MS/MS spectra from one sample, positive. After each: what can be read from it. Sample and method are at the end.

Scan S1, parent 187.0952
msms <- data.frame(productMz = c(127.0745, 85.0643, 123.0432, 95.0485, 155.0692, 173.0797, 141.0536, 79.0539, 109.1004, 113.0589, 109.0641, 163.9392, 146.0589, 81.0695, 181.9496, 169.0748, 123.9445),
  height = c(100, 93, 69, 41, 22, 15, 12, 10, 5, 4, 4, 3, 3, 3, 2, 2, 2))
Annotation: Ion formula C9H15O4+; adduct and structure open. tR 6.1 min.
Assigned peaks: 79.0539: C6H7+; 85.0643: C5H9O+; 95.0485: C6H7O+; 109.1004: C8H13+; 113.0589: C6H9O2+; 123.0432: C7H7O2+; 127.0745: C7H11O2+; 141.0536: C7H9O3+; 155.0692: C8H11O3+; 173.0797: C8H13O4+

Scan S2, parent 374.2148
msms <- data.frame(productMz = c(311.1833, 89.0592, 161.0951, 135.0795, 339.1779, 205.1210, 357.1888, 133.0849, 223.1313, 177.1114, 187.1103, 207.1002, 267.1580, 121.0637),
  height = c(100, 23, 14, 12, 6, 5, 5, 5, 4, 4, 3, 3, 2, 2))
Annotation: Ion C18H32NO7+, likely [M+NH4]+ of C18H28O7; structure open. tR 6.1 min.
Assigned peaks: 89.0592: C4H9O2+; 133.0849: C6H13O3+; 135.0795: C9H11O+; 161.0951: C11H13O+; 177.1114: C8H17O4+; 205.1210: C13H17O2+; 223.1313: C13H19O3+; 311.1833: C17H27O5+; 339.1779: C18H27O6+; 357.1888: C18H29O7+

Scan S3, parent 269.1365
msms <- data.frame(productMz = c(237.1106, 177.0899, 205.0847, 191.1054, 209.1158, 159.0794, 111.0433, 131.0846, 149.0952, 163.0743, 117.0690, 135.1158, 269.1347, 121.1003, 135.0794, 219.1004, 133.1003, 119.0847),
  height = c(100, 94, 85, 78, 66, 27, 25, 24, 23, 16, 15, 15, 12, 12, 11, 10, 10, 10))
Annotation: Ion C14H21O5+, likely [M+H]+ of C14H20O5; structure open. tR 6.1 min.
Assigned peaks: 111.0433: C6H7O2+; 117.0690: C9H9+; 119.0847: C9H11+; 121.1003: C9H13+; 131.0846: C10H11+; 133.1003: C10H13+; 135.0794: C9H11O+; 135.1158: C10H15+; 149.0952: C10H13O+; 159.0794: C11H11O+; 163.0743: C10H11O2+; 177.0899: C11H13O2+; 191.1054: C12H15O2+; 205.0847: C12H13O3+; 209.1158: C12H17O3+; 219.1004: C13H15O3+; 237.1106: C13H17O4+; 269.1347: C14H21O5+ (precursor)

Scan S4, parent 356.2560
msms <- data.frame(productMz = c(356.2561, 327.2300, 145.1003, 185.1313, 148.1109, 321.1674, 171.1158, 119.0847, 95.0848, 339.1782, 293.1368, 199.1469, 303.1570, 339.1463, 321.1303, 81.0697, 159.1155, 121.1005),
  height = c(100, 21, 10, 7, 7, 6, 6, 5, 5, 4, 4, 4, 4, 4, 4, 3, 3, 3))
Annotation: Ion formula C23H34NO2+; adduct and structure open. tR 6.2 min.
Assigned peaks: 81.0697: C6H9+; 95.0848: C7H11+; 119.0847: C9H11+; 121.1005: C9H13+; 145.1003: C11H13+; 148.1109: C10H14N+; 159.1155: C12H15+; 171.1158: C13H15+; 185.1313: C14H17+; 199.1469: C15H19+; 327.2300: C22H31O2+; 356.2561: C23H34NO2+ (precursor)

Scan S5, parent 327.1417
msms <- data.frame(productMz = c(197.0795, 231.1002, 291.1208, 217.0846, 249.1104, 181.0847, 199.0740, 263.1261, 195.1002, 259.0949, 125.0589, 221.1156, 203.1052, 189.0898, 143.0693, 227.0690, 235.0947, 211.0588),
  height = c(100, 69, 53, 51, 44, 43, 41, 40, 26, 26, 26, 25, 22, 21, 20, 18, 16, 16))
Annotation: Ion C16H23O7+, likely [M+H]+ of C16H22O7; structure open. tR 6.2 min.
Assigned peaks: 125.0589: C7H9O2+; 143.0693: C7H11O3+; 181.0847: C10H13O3+; 189.0898: C12H13O2+; 195.1002: C11H15O3+; 197.0795: C10H13O4+; 199.0740: C13H11O2+; 203.1052: C13H15O2+; 211.0588: C10H11O5+; 217.0846: C13H13O3+; 221.1156: C13H17O3+; 227.0690: C14H11O3+; 231.1002: C14H15O3+; 235.0947: C13H15O4+; 249.1104: C14H17O4+; 259.0949: C15H15O4+; 263.1261: C15H19O4+; 291.1208: C16H19O5+
Structure candidates for C16H22O7 [M+H]+, most likely first: COC1=C(OC)C(=O)C(CCC(C)(O)CCC(=O)O)=C(C)C1=O (in silico) (13%); Boletunone A, COCC1=CCC2(C)C(O)C3C(C)COC(=O)C3OC2(O)C1=O (4%); something else (83%)

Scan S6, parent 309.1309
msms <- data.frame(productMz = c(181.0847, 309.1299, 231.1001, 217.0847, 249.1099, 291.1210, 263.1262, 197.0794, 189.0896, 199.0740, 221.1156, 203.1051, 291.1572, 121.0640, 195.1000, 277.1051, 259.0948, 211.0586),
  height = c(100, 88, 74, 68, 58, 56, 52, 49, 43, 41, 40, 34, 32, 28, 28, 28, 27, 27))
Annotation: Ion formula C16H21O6+; adduct and structure open. tR 6.2 min.
Assigned peaks: 121.0640: C8H9O+; 181.0847: C10H13O3+; 189.0896: C12H13O2+; 195.1000: C11H15O3+; 197.0794: C10H13O4+; 199.0740: C13H11O2+; 203.1051: C13H15O2+; 211.0586: C10H11O5+; 217.0847: C13H13O3+; 221.1156: C13H17O3+; 231.1001: C14H15O3+; 249.1099: C14H17O4+; 259.0948: C15H15O4+; 263.1262: C15H19O4+; 277.1051: C15H17O5+; 291.1210: C16H19O5+; 309.1299: C16H21O6+ (precursor)

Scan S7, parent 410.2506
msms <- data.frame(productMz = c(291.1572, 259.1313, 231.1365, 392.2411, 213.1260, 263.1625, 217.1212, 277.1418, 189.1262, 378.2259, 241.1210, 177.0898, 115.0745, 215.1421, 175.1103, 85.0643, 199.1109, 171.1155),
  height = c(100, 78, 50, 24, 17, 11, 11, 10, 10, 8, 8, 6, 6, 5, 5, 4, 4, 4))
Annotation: Ion formula C22H36NO6+; adduct and structure open. Class: Prenol lipids. tR 6.2 min.
Assigned peaks: 85.0643: C5H9O+; 115.0745: C6H11O2+; 175.1103: C12H15O+; 177.0898: C11H13O2+; 189.1262: C13H17O+; 199.1109: C14H15O+; 213.1260: C15H17O+; 215.1421: C15H19O+; 217.1212: C14H17O2+; 231.1365: C15H19O2+; 263.1625: C16H23O3+; 277.1418: C16H21O4+; 291.1572: C17H23O4+; 378.2259: C21H32NO5+; 392.2411: C22H34NO5+

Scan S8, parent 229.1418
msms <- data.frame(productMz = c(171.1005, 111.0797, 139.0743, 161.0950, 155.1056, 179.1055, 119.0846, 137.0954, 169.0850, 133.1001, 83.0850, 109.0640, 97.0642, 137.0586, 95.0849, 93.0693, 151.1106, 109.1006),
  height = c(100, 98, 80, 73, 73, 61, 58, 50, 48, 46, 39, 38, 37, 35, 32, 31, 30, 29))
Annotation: Ion formula C12H21O4+; adduct and structure open. tR 6.2 min.
Assigned peaks: 83.0850: C6H11+; 93.0693: C7H9+; 95.0849: C7H11+; 97.0642: C6H9O+; 109.0640: C7H9O+; 109.1006: C8H13+; 111.0797: C7H11O+; 119.0846: C9H11+; 133.1001: C10H13+; 137.0954: C9H13O+; 139.0743: C8H11O2+; 151.1106: C10H15O+; 155.1056: C9H15O2+; 161.0950: C11H13O+; 169.0850: C9H13O3+; 171.1005: C9H15O3+; 179.1055: C11H15O2+

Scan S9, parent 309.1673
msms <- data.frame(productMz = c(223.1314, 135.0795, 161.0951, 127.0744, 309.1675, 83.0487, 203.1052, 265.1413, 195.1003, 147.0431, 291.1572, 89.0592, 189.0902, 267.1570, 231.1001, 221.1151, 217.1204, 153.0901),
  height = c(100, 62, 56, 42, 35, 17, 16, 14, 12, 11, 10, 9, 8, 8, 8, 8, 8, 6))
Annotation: Tentative composition C17H25O5+. tR 6.3 min.
Assigned peaks: 83.0487: C5H7O+; 127.0744: C7H11O2+; 135.0795: C9H11O+; 147.0431: C9H7O2+; 153.0901: C9H13O2+; 161.0951: C11H13O+; 189.0902: C12H13O2+; 195.1003: C11H15O3+; 203.1052: C13H15O2+; 217.1204: C14H17O2+; 221.1151: C13H17O3+; 223.1314: C13H19O3+; 231.1001: C14H15O3+; 265.1413: C15H21O4+; 267.1570: C15H23O4+; 291.1572: C17H23O4+; 309.1675: C17H25O5+ (precursor)

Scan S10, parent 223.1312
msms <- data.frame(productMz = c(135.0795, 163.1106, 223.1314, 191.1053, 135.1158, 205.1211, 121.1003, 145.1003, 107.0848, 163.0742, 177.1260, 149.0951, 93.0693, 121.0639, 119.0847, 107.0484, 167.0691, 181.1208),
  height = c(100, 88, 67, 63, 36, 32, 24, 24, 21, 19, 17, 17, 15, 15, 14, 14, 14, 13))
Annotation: Ion formula C13H19O3+; adduct and structure open. tR 6.3 min.
Assigned peaks: 93.0693: C7H9+; 107.0484: C7H7O+; 107.0848: C8H11+; 119.0847: C9H11+; 121.0639: C8H9O+; 121.1003: C9H13+; 135.0795: C9H11O+; 135.1158: C10H15+; 145.1003: C11H13+; 149.0951: C10H13O+; 163.0742: C10H11O2+; 163.1106: C11H15O+; 167.0691: C9H11O3+; 177.1260: C12H17O+; 181.1208: C11H17O2+; 191.1053: C12H15O2+; 205.1211: C13H17O2+; 223.1314: C13H19O3+ (precursor)

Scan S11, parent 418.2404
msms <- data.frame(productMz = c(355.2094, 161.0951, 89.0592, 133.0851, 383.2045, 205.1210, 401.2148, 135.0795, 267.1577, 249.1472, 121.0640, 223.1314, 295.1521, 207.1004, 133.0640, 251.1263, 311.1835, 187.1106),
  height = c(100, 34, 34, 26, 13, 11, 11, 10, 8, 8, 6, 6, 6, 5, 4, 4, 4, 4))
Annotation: Ion C20H36NO8+, likely [M+NH4]+ of C20H32O8; structure open. tR 6.3 min.
Assigned peaks: 89.0592: C4H9O2+; 121.0640: C8H9O+; 133.0640: C9H9O+; 133.0851: C6H13O3+; 135.0795: C9H11O+; 161.0951: C11H13O+; 205.1210: C13H17O2+; 207.1004: C12H15O3+; 223.1314: C13H19O3+; 267.1577: C15H23O4+; 355.2094: C19H31O6+; 383.2045: C20H31O7+; 401.2148: C20H33O8+

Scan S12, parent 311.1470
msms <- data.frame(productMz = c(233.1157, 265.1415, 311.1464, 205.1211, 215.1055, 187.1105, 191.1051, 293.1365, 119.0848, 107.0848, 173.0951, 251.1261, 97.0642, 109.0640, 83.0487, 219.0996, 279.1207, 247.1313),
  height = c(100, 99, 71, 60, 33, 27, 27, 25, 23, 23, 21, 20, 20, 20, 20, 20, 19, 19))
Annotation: Ion C16H23O6+, likely [M+H]+ of C16H22O6; structure open. tR 6.3 min.
Assigned peaks: 83.0487: C5H7O+; 97.0642: C6H9O+; 107.0848: C8H11+; 109.0640: C7H9O+; 119.0848: C9H11+; 173.0951: C12H13O+; 187.1105: C13H15O+; 191.1051: C12H15O2+; 205.1211: C13H17O2+; 215.1055: C14H15O2+; 219.0996: C13H15O3+; 233.1157: C14H17O3+; 247.1313: C15H19O3+; 251.1261: C14H19O4+; 265.1415: C15H21O4+; 279.1207: C15H19O5+; 293.1365: C16H21O5+; 311.1464: C16H23O6+ (precursor)

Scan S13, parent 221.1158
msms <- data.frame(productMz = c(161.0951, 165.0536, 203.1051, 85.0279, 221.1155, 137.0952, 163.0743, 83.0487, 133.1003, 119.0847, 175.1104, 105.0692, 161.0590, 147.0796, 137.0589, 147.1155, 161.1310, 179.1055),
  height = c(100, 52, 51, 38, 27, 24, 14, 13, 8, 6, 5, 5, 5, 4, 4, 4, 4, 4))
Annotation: Ion formula C13H17O3+; adduct and structure open. tR 6.3 min.
Assigned peaks: 83.0487: C5H7O+; 85.0279: C4H5O2+; 105.0692: C8H9+; 119.0847: C9H11+; 133.1003: C10H13+; 137.0589: C8H9O2+; 137.0952: C9H13O+; 147.0796: C10H11O+; 147.1155: C11H15+; 161.0590: C10H9O2+; 161.0951: C11H13O+; 163.0743: C10H11O2+; 165.0536: C9H9O3+; 175.1104: C12H15O+; 203.1051: C13H15O2+; 221.1155: C13H17O3+ (precursor)

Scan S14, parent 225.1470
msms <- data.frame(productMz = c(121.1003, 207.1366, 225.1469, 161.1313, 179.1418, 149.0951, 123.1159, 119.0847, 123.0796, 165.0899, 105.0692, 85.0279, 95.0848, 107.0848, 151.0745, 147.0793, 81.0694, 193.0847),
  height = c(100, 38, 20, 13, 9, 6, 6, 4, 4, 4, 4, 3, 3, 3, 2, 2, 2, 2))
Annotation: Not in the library, but it fragments like 2-Methyl-3-methoxy-4-phenylbutyric acid (COC(Cc1ccccc1)C(C)C(=O)O) offset by +16.0313 = +CH4. So [M+H]+ of C13H20O3. Treat the relationship as a lead only. tR 6.4 min.
Assigned peaks: 81.0694: C6H9+; 95.0848: C7H11+; 105.0692: C8H9+; 107.0848: C8H11+; 119.0847: C9H11+; 121.1003: C9H13+; 123.0796: C8H11O+; 123.1159: C9H15+; 147.0793: C10H11O+; 149.0951: C10H13O+; 161.1313: C12H17+; 165.0899: C10H13O2+; 179.1418: C12H19O+; 207.1366: C13H19O2+; 225.1469: C13H21O3+ (precursor)

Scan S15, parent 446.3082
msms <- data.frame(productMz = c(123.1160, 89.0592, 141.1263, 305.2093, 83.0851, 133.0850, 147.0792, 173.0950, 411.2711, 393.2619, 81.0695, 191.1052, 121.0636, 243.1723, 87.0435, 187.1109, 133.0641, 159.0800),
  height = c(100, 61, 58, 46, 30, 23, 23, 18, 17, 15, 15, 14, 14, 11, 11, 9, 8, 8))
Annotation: Ion C23H44NO7+, likely [M+NH4]+ of C23H40O7; structure open. tR 6.4 min.
Assigned peaks: 81.0695: C6H9+; 83.0851: C6H11+; 87.0435: C4H7O2+; 89.0592: C4H9O2+; 121.0636: C8H9O+; 123.1160: C9H15+; 133.0641: C9H9O+; 133.0850: C6H13O3+; 141.1263: C9H17O+; 147.0792: C10H11O+; 159.0800: C11H11O+; 173.0950: C12H13O+; 187.1109: C13H15O+; 191.1052: C12H15O2+; 243.1723: C17H23O+; 393.2619: C23H37O5+; 411.2711: C23H39O6+

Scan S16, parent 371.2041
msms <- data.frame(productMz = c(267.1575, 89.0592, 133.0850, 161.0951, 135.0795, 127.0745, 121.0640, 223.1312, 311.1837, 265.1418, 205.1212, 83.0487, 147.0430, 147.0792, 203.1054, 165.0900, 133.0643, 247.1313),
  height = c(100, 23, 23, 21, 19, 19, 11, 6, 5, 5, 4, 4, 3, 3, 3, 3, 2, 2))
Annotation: Tentative composition C19H31O7+. tR 6.4 min.
Assigned peaks: 89.0592: C4H9O2+; 121.0640: C8H9O+; 127.0745: C7H11O2+; 133.0850: C6H13O3+; 135.0795: C9H11O+; 161.0951: C11H13O+; 223.1312: C13H19O3+; 265.1418: C15H21O4+; 267.1575: C15H23O4+; 311.1837: C17H27O5+

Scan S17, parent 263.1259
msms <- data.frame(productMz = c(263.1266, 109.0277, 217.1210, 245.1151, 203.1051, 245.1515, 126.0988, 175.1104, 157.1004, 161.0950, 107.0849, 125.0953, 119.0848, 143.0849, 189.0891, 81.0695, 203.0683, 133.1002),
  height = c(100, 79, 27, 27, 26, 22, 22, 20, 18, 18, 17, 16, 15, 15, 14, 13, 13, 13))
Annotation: Ion formula C15H19O4+; adduct and structure open. tR 6.4 min.
Assigned peaks: 81.0695: C6H9+; 107.0849: C8H11+; 109.0277: C6H5O2+; 119.0848: C9H11+; 125.0953: C8H13O+; 133.1002: C10H13+; 143.0849: C11H11+; 157.1004: C12H13+; 161.0950: C11H13O+; 175.1104: C12H15O+; 189.0891: C12H13O2+; 203.0683: C12H11O3+; 203.1051: C13H15O2+; 217.1210: C14H17O2+; 245.1151: C15H17O3+; 263.1266: C15H19O4+ (precursor)

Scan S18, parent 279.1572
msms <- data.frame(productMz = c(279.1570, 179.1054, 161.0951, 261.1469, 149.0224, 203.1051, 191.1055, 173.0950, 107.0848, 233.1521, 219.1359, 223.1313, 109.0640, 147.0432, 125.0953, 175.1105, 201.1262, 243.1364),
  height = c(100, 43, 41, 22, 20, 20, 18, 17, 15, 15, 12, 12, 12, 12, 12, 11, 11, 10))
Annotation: Ion formula C16H23O4+; adduct and structure open. tR 6.5 min.
Assigned peaks: 107.0848: C8H11+; 109.0640: C7H9O+; 125.0953: C8H13O+; 147.0432: C9H7O2+; 149.0224: C8H5O3+; 161.0951: C11H13O+; 173.0950: C12H13O+; 175.1105: C12H15O+; 179.1054: C11H15O2+; 191.1055: C12H15O2+; 201.1262: C14H17O+; 203.1051: C13H15O2+; 219.1359: C14H19O2+; 223.1313: C13H19O3+; 233.1521: C15H21O2+; 243.1364: C16H19O2+; 261.1469: C16H21O3+; 279.1570: C16H23O4+ (precursor)

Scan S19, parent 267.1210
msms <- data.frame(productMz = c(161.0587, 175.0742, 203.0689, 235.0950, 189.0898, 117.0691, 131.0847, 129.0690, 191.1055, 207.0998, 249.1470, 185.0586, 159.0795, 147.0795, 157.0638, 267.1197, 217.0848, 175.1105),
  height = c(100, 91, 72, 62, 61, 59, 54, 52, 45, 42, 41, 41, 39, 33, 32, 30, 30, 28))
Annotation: Ion formula C14H19O5+; adduct and structure open. tR 6.5 min.
Assigned peaks: 117.0691: C9H9+; 129.0690: C10H9+; 131.0847: C10H11+; 147.0795: C10H11O+; 157.0638: C11H9O+; 159.0795: C11H11O+; 161.0587: C10H9O2+; 175.0742: C11H11O2+; 175.1105: C12H15O+; 185.0586: C12H9O2+; 189.0898: C12H13O2+; 191.1055: C12H15O2+; 203.0689: C12H11O3+; 207.0998: C12H15O3+; 217.0848: C13H13O3+; 235.0950: C13H15O4+; 267.1197: C14H19O5+ (precursor)

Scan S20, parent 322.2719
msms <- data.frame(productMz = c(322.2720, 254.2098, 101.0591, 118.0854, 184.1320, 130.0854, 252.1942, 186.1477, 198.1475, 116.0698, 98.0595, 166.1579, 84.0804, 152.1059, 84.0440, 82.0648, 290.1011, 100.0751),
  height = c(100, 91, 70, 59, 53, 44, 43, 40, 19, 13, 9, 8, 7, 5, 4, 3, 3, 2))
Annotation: Ion formula C20H36NO2+; adduct and structure open. tR 6.5 min.
Assigned peaks: 84.0804: C5H10N+; 98.0595: C5H8NO+; 101.0591: C5H9O2+; 116.0698: C5H10NO2+; 118.0854: C5H12NO2+; 130.0854: C6H12NO2+; 152.1059: C9H14NO+; 166.1579: C11H20N+; 184.1320: C10H18NO2+; 186.1477: C10H20NO2+; 198.1475: C11H20NO2+; 252.1942: C15H26NO2+; 254.2098: C15H28NO2+; 322.2720: C20H36NO2+ (precursor)

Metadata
Source given for the study: environmental samples
MS platform: Q Exactive
Bloom: 3
Material: seawater dissolved organic matter
Setting: BEAST 2018 mesocosm experiment
Extract: PPL solid-phase extraction
Study: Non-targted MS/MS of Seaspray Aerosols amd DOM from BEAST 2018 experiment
Keywords: DOM, Seaspray, Aerosol
